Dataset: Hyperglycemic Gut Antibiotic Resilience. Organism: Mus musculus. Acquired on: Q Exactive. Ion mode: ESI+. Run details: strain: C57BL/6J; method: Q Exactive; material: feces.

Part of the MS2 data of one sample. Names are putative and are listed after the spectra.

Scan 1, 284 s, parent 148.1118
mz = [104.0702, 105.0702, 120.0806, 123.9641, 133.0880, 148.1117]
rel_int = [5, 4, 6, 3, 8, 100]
ann = ["", "C8H9+", "C8H10N+", "", "", "C10H14N+ precursor"]
Scan 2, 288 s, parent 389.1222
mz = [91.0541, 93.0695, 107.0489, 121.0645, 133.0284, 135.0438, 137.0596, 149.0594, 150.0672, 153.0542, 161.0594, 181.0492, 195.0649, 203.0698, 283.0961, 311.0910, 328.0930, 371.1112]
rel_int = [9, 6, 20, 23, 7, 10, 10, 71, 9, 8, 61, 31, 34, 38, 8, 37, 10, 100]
ann = ["C7H7+", "C7H9+", "C7H7O+", "C8H9O+", "C8H5O2+", "C8H7O2+", "C8H9O2+", "C9H9O2+", "", "C8H9O3+", "C10H9O2+", "C9H9O4+", "C10H11O4+", "C12H11O3+", "C17H15O4+", "C18H15O5+", "", "C20H19O7+"]
Scan 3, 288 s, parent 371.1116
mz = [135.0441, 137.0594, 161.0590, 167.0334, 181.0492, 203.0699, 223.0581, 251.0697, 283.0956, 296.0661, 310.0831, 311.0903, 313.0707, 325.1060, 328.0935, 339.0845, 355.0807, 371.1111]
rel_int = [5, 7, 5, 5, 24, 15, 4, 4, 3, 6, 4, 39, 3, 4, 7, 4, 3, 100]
ann = ["C8H7O2+", "C8H9O2+", "C10H9O2+", "C8H7O4+", "C9H9O4+", "C12H11O3+", "", "C16H11O3+", "C17H15O4+", "C17H12O5+•", "C18H14O5+•", "C18H15O5+", "C17H13O6+", "C19H17O5+", "C18H16O6+•", "C19H15O6+", "C19H15O7+", "C20H19O7+ precursor"]
Scan 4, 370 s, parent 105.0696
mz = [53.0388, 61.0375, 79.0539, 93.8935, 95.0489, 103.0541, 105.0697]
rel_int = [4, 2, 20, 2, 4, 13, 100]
ann = ["C4H5+", "", "C6H7+", "", "", "", "C8H9+ precursor"]
Scan 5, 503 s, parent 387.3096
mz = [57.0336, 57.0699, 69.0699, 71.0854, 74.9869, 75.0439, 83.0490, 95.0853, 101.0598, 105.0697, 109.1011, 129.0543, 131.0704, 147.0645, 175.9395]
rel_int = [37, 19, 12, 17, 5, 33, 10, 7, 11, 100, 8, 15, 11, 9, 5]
ann = ["C3H5O+", "C4H9+", "C5H9+", "C5H11+", "", "C3H7O2+", "C5H7O+", "C7H11+", "C5H9O2+", "C8H9+", "C8H13+", "C6H9O3+", "C6H11O3+", "C6H11O4+", ""]

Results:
1 (148.1118): Likely formula C10H13N ([M+H]+, ion C10H14N+).
Structure candidates for C10H13N [M+H]+, most likely first: 0.28 N-methyl-1,2,3,4-tetrahydroquinoline, CN1CCCc2ccccc21; 0.10 Actinidine, Cc1cncc2c1CCC2C; 0.09 N-ethyl-2-methyl-6-methylidenecyclohexa-2,4-dien-1-imine, C=C1C=CC=C(C)C1=NCC; 0.53 not listed
2 (389.1222): Composition C20H21O8+; not identified further.
3 (371.1116): Composition C20H19O7+; not identified further.
4 (105.0696): Composition C8H9+; not identified further.
5 (387.3096): Formula only (level 4): C22H42O5, [M+H]+.
